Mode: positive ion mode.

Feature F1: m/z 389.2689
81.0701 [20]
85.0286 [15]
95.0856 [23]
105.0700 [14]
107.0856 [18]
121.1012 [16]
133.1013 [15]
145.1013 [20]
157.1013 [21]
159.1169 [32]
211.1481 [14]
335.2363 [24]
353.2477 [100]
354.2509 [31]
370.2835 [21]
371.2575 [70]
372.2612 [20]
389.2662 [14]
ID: The ion is C24H37O4+. Class: Steroids and steroid derivatives. Eluted at 237 s.
Peaks:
- 81.0701: C6H9+
- 85.0286: C4H5O2+
- 95.0856: C7H11+
- 105.0700: C8H9+
- 107.0856: C8H11+
- 133.1013: C10H13+
- 145.1013: C11H13+
- 157.1013: C12H13+
- 159.1169: C12H15+
- 211.1481: C16H19+
- 335.2363: C24H31O+
- 353.2477: C24H33O2+
- 371.2575: C24H35O3+
- 389.2662: C24H37O4+ precursor

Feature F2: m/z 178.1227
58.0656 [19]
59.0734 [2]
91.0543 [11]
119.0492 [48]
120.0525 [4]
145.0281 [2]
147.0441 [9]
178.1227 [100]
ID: The ion is C11H16NO+. Class: Benzene and substituted derivatives. Eluted at 202 s.
Ranked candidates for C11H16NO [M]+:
- (3-formylphenyl)methyl-trimethylazanium, C[N+](C)(C)Cc1cccc(C=O)c1: 34%
- (2-formylphenyl)methyl-trimethylazanium, C[N+](C)(C)Cc1ccccc1C=O: 27%
- trimethyl(phenacyl)azanium, C[N+](C)(C)CC(=O)c1ccccc1: 16%
- (4-formylphenyl)methyl-trimethylazanium, C[N+](C)(C)Cc1ccc(C=O)cc1: 4%
- not listed: 19%
Peaks:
- 58.0656: C3H8N+
- 91.0543: C7H7+
- 119.0492: C8H7O+
- 178.1227: C11H16NO+ precursor

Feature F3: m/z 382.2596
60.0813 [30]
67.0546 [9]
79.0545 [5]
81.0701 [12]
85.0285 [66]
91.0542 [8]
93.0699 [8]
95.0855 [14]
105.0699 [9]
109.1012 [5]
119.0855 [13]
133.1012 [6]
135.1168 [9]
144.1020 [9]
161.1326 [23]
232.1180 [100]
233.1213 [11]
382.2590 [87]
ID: CAR 14:3;O, C21H35NO5, [M+H]+; acylcarnitine by its class-specific fragments. Eluted at 243 s.
Peaks:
- 60.0813: C3H10N+
- 67.0546: C5H7+
- 79.0545: C6H7+
- 81.0701: C6H9+
- 85.0285: C4H5O2+
- 91.0542: C7H7+
- 93.0699: C7H9+
- 95.0855: C7H11+
- 105.0699: C8H9+
- 109.1012: C8H13+
- 119.0855: C9H11+
- 133.1012: C10H13+
- 135.1168: C10H15+
- 144.1020: C7H14NO2+
- 161.1326: C12H17+
- 232.1180: C10H18NO5+
- 382.2590: C21H36NO5+ precursor

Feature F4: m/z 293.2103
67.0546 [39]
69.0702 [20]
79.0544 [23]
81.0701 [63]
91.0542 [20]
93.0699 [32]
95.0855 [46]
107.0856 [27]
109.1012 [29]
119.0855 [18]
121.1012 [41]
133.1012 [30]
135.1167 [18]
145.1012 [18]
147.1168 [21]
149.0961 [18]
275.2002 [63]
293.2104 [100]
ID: The ion is C18H29O3+. Class: Fatty Acyls. Eluted at 220 s.
Peaks:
- 67.0546: C5H7+
- 69.0702: C5H9+
- 79.0544: C6H7+
- 81.0701: C6H9+
- 91.0542: C7H7+
- 93.0699: C7H9+
- 95.0855: C7H11+
- 107.0856: C8H11+
- 109.1012: C8H13+
- 119.0855: C9H11+
- 133.1012: C10H13+
- 135.1167: C10H15+
- 145.1012: C11H13+
- 147.1168: C11H15+
- 149.0961: C10H13O+
- 275.2002: C18H27O2+
- 293.2104: C18H29O3+ precursor

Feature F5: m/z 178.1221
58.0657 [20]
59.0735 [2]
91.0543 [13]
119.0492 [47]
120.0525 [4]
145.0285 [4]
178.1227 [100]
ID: The ion is C11H16NO+. Class: Benzene and substituted derivatives. Eluted at 191 s.
Ranked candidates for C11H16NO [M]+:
- (3-formylphenyl)methyl-trimethylazanium, C[N+](C)(C)Cc1cccc(C=O)c1: 34%
- (2-formylphenyl)methyl-trimethylazanium, C[N+](C)(C)Cc1ccccc1C=O: 27%
- trimethyl(phenacyl)azanium, C[N+](C)(C)CC(=O)c1ccccc1: 16%
- (4-formylphenyl)methyl-trimethylazanium, C[N+](C)(C)Cc1ccc(C=O)cc1: 4%
- not listed: 19%
Peaks:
- 58.0657: C3H8N+
- 91.0543: C7H7+
- 119.0492: C8H7O+
- 178.1227: C11H16NO+ precursor

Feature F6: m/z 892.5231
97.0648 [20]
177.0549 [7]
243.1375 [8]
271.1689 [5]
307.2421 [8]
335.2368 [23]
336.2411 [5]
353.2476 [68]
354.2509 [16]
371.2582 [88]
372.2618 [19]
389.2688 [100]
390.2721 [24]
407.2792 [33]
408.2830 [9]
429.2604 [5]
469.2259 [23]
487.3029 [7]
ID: Unassigned. Eluted at 242 s.

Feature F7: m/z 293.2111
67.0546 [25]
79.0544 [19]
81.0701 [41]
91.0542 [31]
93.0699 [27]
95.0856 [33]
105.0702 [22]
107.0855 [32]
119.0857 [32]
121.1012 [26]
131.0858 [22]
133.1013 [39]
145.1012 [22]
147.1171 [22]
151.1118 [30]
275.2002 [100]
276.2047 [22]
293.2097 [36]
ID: The ion is C18H29O3+. Class: Fatty Acyls. Eluted at 248 s.
Peaks:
- 67.0546: C5H7+
- 79.0544: C6H7+
- 81.0701: C6H9+
- 91.0542: C7H7+
- 93.0699: C7H9+
- 95.0856: C7H11+
- 105.0702: C8H9+
- 107.0855: C8H11+
- 119.0857: C9H11+
- 131.0858: C10H11+
- 133.1013: C10H13+
- 145.1012: C11H13+
- 147.1171: C11H15+
- 151.1118: C10H15O+
- 275.2002: C18H27O2+
- 293.2097: C18H29O3+ precursor

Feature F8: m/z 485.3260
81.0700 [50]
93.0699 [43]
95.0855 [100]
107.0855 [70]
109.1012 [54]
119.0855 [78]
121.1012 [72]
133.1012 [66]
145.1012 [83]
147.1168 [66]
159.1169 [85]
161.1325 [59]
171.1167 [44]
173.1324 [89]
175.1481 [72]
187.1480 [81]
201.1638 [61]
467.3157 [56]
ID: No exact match. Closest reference: Asiatic Acid, CC1CCC2(C(=O)O)CCC3(C)C(=CCC4C5(C)CC(O)C(O)C(C)(CO)C5CCC43C)C2C1C ([M+H-H2O]+ 471.3469), shifted by +13.9793 (+O -H2). Ion formula C30H45O5+. Probably CH2 oxidized to a carbonyl; the site is not known. The formula is firmer than the structure. Eluted at 260 s.
Peaks:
- 81.0700: C6H9+
- 93.0699: C7H9+
- 95.0855: C7H11+
- 107.0855: C8H11+
- 109.1012: C8H13+
- 119.0855: C9H11+
- 133.1012: C10H13+
- 145.1012: C11H13+
- 147.1168: C11H15+
- 159.1169: C12H15+
- 161.1325: C12H17+
- 171.1167: C13H15+
- 173.1324: C13H17+
- 175.1481: C13H19+
- 187.1480: C14H19+
- 201.1638: C15H21+
- 467.3157: C30H43O4+

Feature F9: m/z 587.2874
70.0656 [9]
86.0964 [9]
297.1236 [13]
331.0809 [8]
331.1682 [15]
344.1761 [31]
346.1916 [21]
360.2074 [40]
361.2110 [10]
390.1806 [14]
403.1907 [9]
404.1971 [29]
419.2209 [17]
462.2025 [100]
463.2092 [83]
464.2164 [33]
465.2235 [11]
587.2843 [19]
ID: C33H39N4O6+; most likely C33H38N4O6 as [M+H]+. No structure assigned. Class: Tetrapyrroles and derivatives. Eluted at 206 s.
Ranked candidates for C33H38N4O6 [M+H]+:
- C=CC1=C(C)C(=O)NC1=CC1=NC(=Cc2[nH]c(CC3NC(=O)C(CC)=C3C)c(C)c2CCC(=O)O)C(CCC(=O)O)=C1C (in silico): 12%
- not listed: 88%
Peaks:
- 70.0656: C4H8N+
- 86.0964: C5H12N+
- 297.1236: C17H17N2O3+
- 331.0809: C18H11N4O3+
- 331.1682: C23H23O2+
- 344.1761: C22H22N3O+
- 346.1916: C22H24N3O+
- 360.2074: C23H26N3O+
- 390.1806: C23H24N3O3+
- 403.1907: C26H27O4+
- 404.1971: C24H26N3O3+
- 462.2025: C26H28N3O5+
- 463.2092: C28H31O6+
- 464.2164: C26H30N3O5+
- 465.2235: C26H31N3O5+•
- 587.2843: C33H39N4O6+ precursor

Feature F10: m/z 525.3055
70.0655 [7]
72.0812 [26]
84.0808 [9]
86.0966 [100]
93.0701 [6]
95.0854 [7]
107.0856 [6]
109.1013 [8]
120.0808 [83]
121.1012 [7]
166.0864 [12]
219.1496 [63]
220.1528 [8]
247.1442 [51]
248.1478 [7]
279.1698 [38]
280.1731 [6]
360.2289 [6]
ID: C29H41N4O5+; most likely C29H40N4O5 as [M+H]+. No structure assigned. Eluted at 200 s.
Peaks:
- 70.0655: C4H8N+
- 72.0812: C4H10N+
- 84.0808: C5H10N+
- 86.0966: C5H12N+
- 93.0701: C7H9+
- 95.0854: C7H11+
- 107.0856: C8H11+
- 109.1013: C8H13+
- 120.0808: C8H10N+
- 166.0864: C9H12NO2+
- 219.1496: C13H19N2O+
- 247.1442: C14H19N2O2+
- 279.1698: C15H23N2O3+
- 360.2289: C20H30N3O3+

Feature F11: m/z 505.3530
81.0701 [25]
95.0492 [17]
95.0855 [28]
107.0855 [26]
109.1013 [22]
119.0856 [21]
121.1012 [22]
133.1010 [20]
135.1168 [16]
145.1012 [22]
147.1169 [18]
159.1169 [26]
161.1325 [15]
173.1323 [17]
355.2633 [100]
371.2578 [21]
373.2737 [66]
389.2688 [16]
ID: The ion is C30H49O6+. Eluted at 234 s.
Peaks:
- 81.0701: C6H9+
- 95.0492: C6H7O+
- 95.0855: C7H11+
- 107.0855: C8H11+
- 109.1013: C8H13+
- 119.0856: C9H11+
- 133.1010: C10H13+
- 135.1168: C10H15+
- 145.1012: C11H13+
- 147.1169: C11H15+
- 159.1169: C12H15+
- 161.1325: C12H17+
- 173.1323: C13H17+
- 355.2633: C24H35O2+
- 371.2578: C24H35O3+
- 373.2737: C24H37O3+
- 389.2688: C24H37O4+

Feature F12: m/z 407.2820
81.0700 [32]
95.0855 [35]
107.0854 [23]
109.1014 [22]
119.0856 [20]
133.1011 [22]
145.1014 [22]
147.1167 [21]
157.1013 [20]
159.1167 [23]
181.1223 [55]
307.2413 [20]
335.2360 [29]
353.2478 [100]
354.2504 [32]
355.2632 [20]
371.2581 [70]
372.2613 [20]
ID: C24H39O5+; most likely C24H38O5 as [M+H]+. No structure assigned. Class: Steroids and steroid derivatives. Eluted at 210 s.
Peaks:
- 81.0700: C6H9+
- 95.0855: C7H11+
- 107.0854: C8H11+
- 109.1014: C8H13+
- 119.0856: C9H11+
- 133.1011: C10H13+
- 145.1014: C11H13+
- 147.1167: C11H15+
- 157.1013: C12H13+
- 159.1167: C12H15+
- 181.1223: C11H17O2+
- 307.2413: C23H31+
- 335.2360: C24H31O+
- 353.2478: C24H33O2+
- 371.2581: C24H35O3+

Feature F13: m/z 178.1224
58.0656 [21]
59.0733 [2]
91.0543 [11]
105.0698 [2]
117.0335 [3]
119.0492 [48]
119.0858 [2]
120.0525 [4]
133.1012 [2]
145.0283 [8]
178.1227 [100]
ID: The ion is C11H16NO+. Eluted at 178 s.
Ranked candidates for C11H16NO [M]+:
- (2-formylphenyl)methyl-trimethylazanium, C[N+](C)(C)Cc1ccccc1C=O: 16%
- trimethyl(phenacyl)azanium, C[N+](C)(C)CC(=O)c1ccccc1: 9%
- (3-formylphenyl)methyl-trimethylazanium, C[N+](C)(C)Cc1cccc(C=O)c1: 6%
- not listed: 69%
Peaks:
- 58.0656: C3H8N+
- 91.0543: C7H7+
- 119.0492: C8H7O+
- 119.0858: C9H11+
- 178.1227: C11H16NO+ precursor

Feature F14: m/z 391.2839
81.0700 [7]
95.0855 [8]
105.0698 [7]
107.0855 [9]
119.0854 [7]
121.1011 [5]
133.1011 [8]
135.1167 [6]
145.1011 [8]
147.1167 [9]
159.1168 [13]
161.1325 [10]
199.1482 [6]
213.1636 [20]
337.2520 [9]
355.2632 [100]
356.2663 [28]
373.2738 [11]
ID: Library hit: cholic acid; C24H40O5; [M+H-H2O]+; CC(CCC(=O)O)C1CCC2C3C(O)CC4CC(O)CCC4(C)C3CC(O)C12C. Could also be CC(CCC(=O)O)C1CCC2(O)C3C(O)CC4CC(O)CCC4(C)C3CCC12C. (Steroids and steroid derivatives). Eluted at 259 s.
Peaks:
- 95.0855: C7H11+
- 105.0698: C8H9+
- 107.0855: C8H11+
- 119.0854: C9H11+
- 133.1011: C10H13+
- 135.1167: C10H15+
- 145.1011: C11H13+
- 147.1167: C11H15+
- 159.1168: C12H15+
- 161.1325: C12H17+
- 199.1482: C15H19+
- 213.1636: C16H21+
- 337.2520: C24H33O+
- 355.2632: C24H35O2+

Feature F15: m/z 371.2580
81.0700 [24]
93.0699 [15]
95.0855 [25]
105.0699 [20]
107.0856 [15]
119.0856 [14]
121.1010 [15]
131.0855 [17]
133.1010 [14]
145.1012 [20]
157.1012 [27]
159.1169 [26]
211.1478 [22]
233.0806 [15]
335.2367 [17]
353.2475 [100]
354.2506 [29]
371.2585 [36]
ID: The ion is C24H35O3+. Class: Steroids and steroid derivatives. Eluted at 253 s.
Peaks:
- 81.0700: C6H9+
- 93.0699: C7H9+
- 95.0855: C7H11+
- 105.0699: C8H9+
- 107.0856: C8H11+
- 119.0856: C9H11+
- 131.0855: C10H11+
- 133.1010: C10H13+
- 145.1012: C11H13+
- 157.1012: C12H13+
- 159.1169: C12H15+
- 211.1478: C16H19+
- 335.2367: C24H31O+
- 353.2475: C24H33O2+
- 371.2585: C24H35O3+ precursor

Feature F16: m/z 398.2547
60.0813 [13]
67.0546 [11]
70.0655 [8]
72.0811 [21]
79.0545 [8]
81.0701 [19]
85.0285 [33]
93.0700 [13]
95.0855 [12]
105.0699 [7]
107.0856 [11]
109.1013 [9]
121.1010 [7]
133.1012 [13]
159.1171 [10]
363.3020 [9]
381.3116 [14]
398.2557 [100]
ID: Level 3: CAR 14:3;O2 | C21H35NO6 | [M+H]+. Eluted at 190 s.
Peaks:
- 60.0813: C3H10N+
- 67.0546: C5H7+
- 70.0655: C4H8N+
- 72.0811: C4H10N+
- 79.0545: C6H7+
- 81.0701: C6H9+
- 85.0285: C4H5O2+
- 93.0700: C7H9+
- 95.0855: C7H11+
- 105.0699: C8H9+
- 107.0856: C8H11+
- 109.1013: C8H13+
- 133.1012: C10H13+
- 159.1171: C12H15+
- 398.2557: C21H36NO6+ precursor

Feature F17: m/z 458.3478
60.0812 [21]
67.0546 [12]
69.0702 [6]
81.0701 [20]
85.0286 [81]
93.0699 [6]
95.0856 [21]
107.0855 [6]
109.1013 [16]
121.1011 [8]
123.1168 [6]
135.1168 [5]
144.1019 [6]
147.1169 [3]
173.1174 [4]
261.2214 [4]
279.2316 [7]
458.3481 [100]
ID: CAR 18:1;O2, C25H47NO6, [M+H]+; acylcarnitine by its class-specific fragments. Eluted at 232 s.
Peaks:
- 60.0812: C3H10N+
- 67.0546: C5H7+
- 69.0702: C5H9+
- 81.0701: C6H9+
- 85.0286: C4H5O2+
- 93.0699: C7H9+
- 95.0856: C7H11+
- 107.0855: C8H11+
- 109.1013: C8H13+
- 123.1168: C9H15+
- 135.1168: C10H15+
- 144.1019: C7H14NO2+
- 147.1169: C11H15+
- 173.1174: C9H17O3+
- 279.2316: C18H31O2+
- 458.3481: C25H48NO6+ precursor

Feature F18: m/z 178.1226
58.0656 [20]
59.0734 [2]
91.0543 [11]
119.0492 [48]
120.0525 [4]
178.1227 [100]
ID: The ion is C11H16NO+. Class: Benzene and substituted derivatives. Eluted at 234 s.
Ranked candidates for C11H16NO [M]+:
- (3-formylphenyl)methyl-trimethylazanium, C[N+](C)(C)Cc1cccc(C=O)c1: 34%
- (2-formylphenyl)methyl-trimethylazanium, C[N+](C)(C)Cc1ccccc1C=O: 27%
- trimethyl(phenacyl)azanium, C[N+](C)(C)CC(=O)c1ccccc1: 16%
- (4-formylphenyl)methyl-trimethylazanium, C[N+](C)(C)Cc1ccc(C=O)cc1: 4%
- not listed: 19%
Peaks:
- 58.0656: C3H8N+
- 91.0543: C7H7+
- 119.0492: C8H7O+
- 178.1227: C11H16NO+ precursor

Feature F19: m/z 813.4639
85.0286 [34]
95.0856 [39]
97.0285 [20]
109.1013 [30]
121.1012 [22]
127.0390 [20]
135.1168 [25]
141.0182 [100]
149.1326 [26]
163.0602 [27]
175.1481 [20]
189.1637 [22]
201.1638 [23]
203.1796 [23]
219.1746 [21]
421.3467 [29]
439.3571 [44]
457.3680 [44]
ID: The ion is C42H69O15+. Eluted at 181 s.
Peaks:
- 85.0286: C4H5O2+
- 95.0856: C7H11+
- 97.0285: C5H5O2+
- 109.1013: C8H13+
- 127.0390: C6H7O3+
- 135.1168: C10H15+
- 141.0182: C6H5O4+
- 149.1326: C11H17+
- 163.0602: C6H11O5+
- 175.1481: C13H19+
- 189.1637: C14H21+
- 201.1638: C15H21+
- 203.1796: C15H23+
- 219.1746: C15H23O+
- 421.3467: C30H45O+
- 439.3571: C30H47O2+
- 457.3680: C30H49O3+

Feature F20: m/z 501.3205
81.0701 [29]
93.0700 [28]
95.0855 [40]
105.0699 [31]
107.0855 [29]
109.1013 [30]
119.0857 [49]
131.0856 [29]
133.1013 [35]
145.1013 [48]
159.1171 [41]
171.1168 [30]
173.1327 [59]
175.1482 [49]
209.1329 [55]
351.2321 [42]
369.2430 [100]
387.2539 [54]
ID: The ion is C30H45O6+. Eluted at 209 s.
Peaks:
- 81.0701: C6H9+
- 93.0700: C7H9+
- 95.0855: C7H11+
- 105.0699: C8H9+
- 107.0855: C8H11+
- 109.1013: C8H13+
- 119.0857: C9H11+
- 131.0856: C10H11+
- 133.1013: C10H13+
- 145.1013: C11H13+
- 159.1171: C12H15+
- 171.1168: C13H15+
- 173.1327: C13H17+
- 175.1482: C13H19+
- 209.1329: C16H17+
- 351.2321: C24H31O2+
- 369.2430: C24H33O3+
- 387.2539: C24H35O4+

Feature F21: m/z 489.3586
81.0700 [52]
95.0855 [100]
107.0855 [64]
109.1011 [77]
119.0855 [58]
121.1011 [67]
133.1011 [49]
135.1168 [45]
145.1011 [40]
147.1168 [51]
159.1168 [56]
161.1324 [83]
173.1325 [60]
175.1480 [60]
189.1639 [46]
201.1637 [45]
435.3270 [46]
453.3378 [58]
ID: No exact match. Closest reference: a known compound, CC(=CCCC(C)C1CCC2(C)C3=CCC4C(C)(C)C(=O)CCC4(C)C3CCC12C)C(=O)O ([M+H]+ 455.3520), shifted by +34.0055 (+H2O2). So [M+H]+ of C30H48O5. Most simply two hydroxyls across a double bond, position undetermined. The scaffold is a hypothesis. Eluted at 267 s.
Peaks:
- 81.0700: C6H9+
- 95.0855: C7H11+
- 107.0855: C8H11+
- 109.1011: C8H13+
- 119.0855: C9H11+
- 133.1011: C10H13+
- 135.1168: C10H15+
- 145.1011: C11H13+
- 147.1168: C11H15+
- 159.1168: C12H15+
- 161.1324: C12H17+
- 173.1325: C13H17+
- 175.1480: C13H19+
- 189.1639: C14H21+
- 201.1637: C15H21+

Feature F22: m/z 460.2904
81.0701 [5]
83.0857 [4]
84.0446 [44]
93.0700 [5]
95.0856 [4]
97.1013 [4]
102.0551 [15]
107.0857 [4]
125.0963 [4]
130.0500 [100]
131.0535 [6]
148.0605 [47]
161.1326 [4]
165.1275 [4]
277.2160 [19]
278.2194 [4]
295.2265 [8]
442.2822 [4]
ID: C23H42NO8+; most likely C23H41NO8 as [M+H]+. No structure assigned. Class: Carboxylic acids and derivatives. Eluted at 201 s.
Peaks:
- 81.0701: C6H9+
- 84.0446: C4H6NO+
- 93.0700: C7H9+
- 95.0856: C7H11+
- 97.1013: C7H13+
- 102.0551: C4H8NO2+
- 107.0857: C8H11+
- 130.0500: C5H8NO3+
- 148.0605: C5H10NO4+
- 161.1326: C12H17+
- 277.2160: C18H29O2+
- 295.2265: C18H31O3+

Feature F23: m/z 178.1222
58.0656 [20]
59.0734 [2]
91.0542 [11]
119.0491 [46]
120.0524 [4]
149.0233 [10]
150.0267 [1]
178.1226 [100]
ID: The ion is C11H16NO+. Class: Benzene and substituted derivatives. Eluted at 262 s.
Ranked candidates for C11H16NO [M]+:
- (3-formylphenyl)methyl-trimethylazanium, C[N+](C)(C)Cc1cccc(C=O)c1: 34%
- (2-formylphenyl)methyl-trimethylazanium, C[N+](C)(C)Cc1ccccc1C=O: 27%
- trimethyl(phenacyl)azanium, C[N+](C)(C)CC(=O)c1ccccc1: 16%
- (4-formylphenyl)methyl-trimethylazanium, C[N+](C)(C)Cc1ccc(C=O)cc1: 4%
- not listed: 19%
Peaks:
- 58.0656: C3H8N+
- 91.0542: C7H7+
- 119.0491: C8H7O+
- 178.1226: C11H16NO+ precursor

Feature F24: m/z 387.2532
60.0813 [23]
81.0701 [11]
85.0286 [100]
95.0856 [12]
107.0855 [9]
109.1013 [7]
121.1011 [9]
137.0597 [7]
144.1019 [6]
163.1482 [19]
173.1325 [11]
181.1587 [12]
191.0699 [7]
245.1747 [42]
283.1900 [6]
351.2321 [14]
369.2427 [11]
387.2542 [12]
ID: The ion is C24H35O4+. Class: Steroids and steroid derivatives. Eluted at 210 s.
Peaks:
- 81.0701: C6H9+
- 85.0286: C4H5O2+
- 95.0856: C7H11+
- 107.0855: C8H11+
- 109.1013: C8H13+
- 137.0597: C8H9O2+
- 163.1482: C12H19+
- 173.1325: C13H17+
- 181.1587: C12H21O+
- 191.0699: C11H11O3+
- 245.1747: C13H25O4+
- 283.1900: C16H27O4+
- 351.2321: C24H31O2+
- 369.2427: C24H33O3+
- 387.2542: C24H35O4+ precursor

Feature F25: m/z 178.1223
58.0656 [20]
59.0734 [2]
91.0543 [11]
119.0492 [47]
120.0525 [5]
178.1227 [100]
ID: The ion is C11H16NO+. Class: Benzene and substituted derivatives. Eluted at 248 s.
Ranked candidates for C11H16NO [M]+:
- (3-formylphenyl)methyl-trimethylazanium, C[N+](C)(C)Cc1cccc(C=O)c1: 34%
- (2-formylphenyl)methyl-trimethylazanium, C[N+](C)(C)Cc1ccccc1C=O: 27%
- trimethyl(phenacyl)azanium, C[N+](C)(C)CC(=O)c1ccccc1: 16%
- (4-formylphenyl)methyl-trimethylazanium, C[N+](C)(C)Cc1ccc(C=O)cc1: 4%
- not listed: 19%
Peaks:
- 58.0656: C3H8N+
- 91.0543: C7H7+
- 119.0492: C8H7O+
- 178.1227: C11H16NO+ precursor

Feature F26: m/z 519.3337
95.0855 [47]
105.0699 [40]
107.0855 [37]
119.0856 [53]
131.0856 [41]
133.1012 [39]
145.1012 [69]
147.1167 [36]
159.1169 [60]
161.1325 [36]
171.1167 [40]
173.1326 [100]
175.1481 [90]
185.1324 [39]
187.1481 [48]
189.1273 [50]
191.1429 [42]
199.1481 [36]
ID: C30H47O7+; most likely C30H46O7 as [M+H]+. No structure assigned. Eluted at 208 s.
Peaks:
- 95.0855: C7H11+
- 105.0699: C8H9+
- 107.0855: C8H11+
- 119.0856: C9H11+
- 131.0856: C10H11+
- 133.1012: C10H13+
- 145.1012: C11H13+
- 147.1167: C11H15+
- 159.1169: C12H15+
- 161.1325: C12H17+
- 171.1167: C13H15+
- 173.1326: C13H17+
- 175.1481: C13H19+
- 185.1324: C14H17+
- 187.1481: C14H19+
- 189.1273: C13H17O+
- 191.1429: C13H19O+
- 199.1481: C15H19+

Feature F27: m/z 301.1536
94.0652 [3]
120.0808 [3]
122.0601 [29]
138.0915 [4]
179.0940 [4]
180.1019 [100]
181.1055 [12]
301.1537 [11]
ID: The ion is C17H21N2O3+. Eluted at 179 s.
Peaks:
- 122.0601: C7H8NO+
- 138.0915: C8H12NO+
- 180.1019: C10H14NO2+
- 301.1537: C17H21N2O3+ precursor

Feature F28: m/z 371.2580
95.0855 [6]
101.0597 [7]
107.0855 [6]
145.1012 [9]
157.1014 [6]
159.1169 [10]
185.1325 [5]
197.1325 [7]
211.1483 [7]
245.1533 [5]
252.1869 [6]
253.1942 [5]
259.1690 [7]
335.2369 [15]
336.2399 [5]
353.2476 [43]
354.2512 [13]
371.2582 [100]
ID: The ion is C24H35O3+. Class: Steroids and steroid derivatives. May be an in-source fragment. Eluted at 217 s.
Peaks:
- 95.0855: C7H11+
- 101.0597: C5H9O2+
- 107.0855: C8H11+
- 145.1012: C11H13+
- 157.1014: C12H13+
- 159.1169: C12H15+
- 185.1325: C14H17+
- 197.1325: C15H17+
- 211.1483: C16H19+
- 245.1533: C16H21O2+
- 252.1869: C19H24+•
- 253.1942: C19H25+
- 259.1690: C17H23O2+
- 335.2369: C24H31O+
- 353.2476: C24H33O2+
- 371.2582: C24H35O3+ precursor

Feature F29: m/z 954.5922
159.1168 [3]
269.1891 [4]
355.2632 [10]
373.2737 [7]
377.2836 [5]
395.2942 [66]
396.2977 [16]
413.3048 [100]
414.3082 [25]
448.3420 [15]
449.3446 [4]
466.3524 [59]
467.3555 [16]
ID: Unassigned. Eluted at 258 s.

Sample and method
Sample origin: Mus musculus
Instrument: Q Exactive
Preparation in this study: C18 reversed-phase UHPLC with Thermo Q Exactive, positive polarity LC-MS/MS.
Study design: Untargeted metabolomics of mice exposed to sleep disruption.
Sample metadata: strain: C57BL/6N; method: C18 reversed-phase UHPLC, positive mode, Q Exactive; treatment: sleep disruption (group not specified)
Dataset: ONR MouseStudy
Accession: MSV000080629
